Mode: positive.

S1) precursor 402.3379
402.3354 <8> "C26H44NO2+ precursor"
184.0743 <3>
138.0946 <10>
122.0702 <9>
121.0653 <100> "C8H9O+"
103.0541 <4> "C8H7+"
95.0867 <3>
-> The ion is C26H44NO2+. Class: Phenols. Elutes at 8.8 min.

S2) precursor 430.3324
166.0874 <55> "C9H12NO2+"
149.0596 <7> "C9H9O2+"
135.1181 <5> "C10H15+"
131.0511 <6>
121.0856 <16>
120.0814 <100> "C8H10N+"
-> C27H44NO3+; most likely C27H43NO3 as [M+H]+. No structure assigned. Class: Carboxylic acids and derivatives. Elutes at 9.0 min.

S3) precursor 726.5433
589.5204 <5> "C38H69O4+"
586.5009 <7> "C34H69NO4P+"
585.4901 <11> "C38H65O4+"
542.4941 <4> "C36H64NO2+"
532.5086 <5> "C35H66NO2+"
339.2899 <4> "C21H39O3+"
338.2793 <9>
337.2722 <39>
236.2383 <9> "C16H30N+"
184.0736 <100> "C5H15NO4P+"
135.1205 <3>
95.0864 <4>
-> The ion is C41H77NO7P+. Class: Glycerophospholipids. Elutes at 10.5 min.

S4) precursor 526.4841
523.6034 <7>
508.4724 <3>
490.4622 <6> "C32H60NO2+"
478.4663 <4>
254.2485 <11> "C16H32NO+"
237.2403 <11>
236.2383 <68> "C16H30N+"
227.2187 <3>
226.2179 <15> "C14H28NO+"
225.2410 <3>
224.2371 <17> "C15H30N+"
209.2106 <18>
208.2067 <100> "C14H26N+"
197.2115 <5>
196.2081 <24> "C13H26N+"
-> The ion is C32H64NO4+. Elutes at 10.4 min.

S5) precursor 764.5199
764.5188 <44> "C41H76NNaO8P+ precursor"
761.4905 <27>
722.4865 <11> "C39H72NaO8P+•"
721.4761 <28>
718.4520 <17>
627.5336 <26> "C39H72NaO4+"
624.5037 <20>
623.5015 <48> "C39H68NaO4+"
620.4746 <34>
603.5281 <12>
602.5206 <50>
601.5209 <35>
598.4933 <26> "C33H70NNaO4P+"
195.0029 <10> "C3H9NaO6P+"
185.0761 <19>
184.0730 <94> "C9H12O4+•"
164.0091 <100> "C2H8NNaO4P+"
120.9668 <39>
-> The ion is C41H76NNaO8P+. Class: Glycerophospholipids. Elutes at 10.2 min.

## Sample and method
Source given for the study: food metagenome
Acquired on: maXis
Study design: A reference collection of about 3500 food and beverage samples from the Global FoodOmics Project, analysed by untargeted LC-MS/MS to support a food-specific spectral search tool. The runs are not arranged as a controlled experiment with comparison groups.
Extract: ethanol
Method: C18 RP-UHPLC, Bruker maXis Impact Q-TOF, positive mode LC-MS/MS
Material: food and beverage
Title: Global Foodomics dataset 3500
Tags: food
Repository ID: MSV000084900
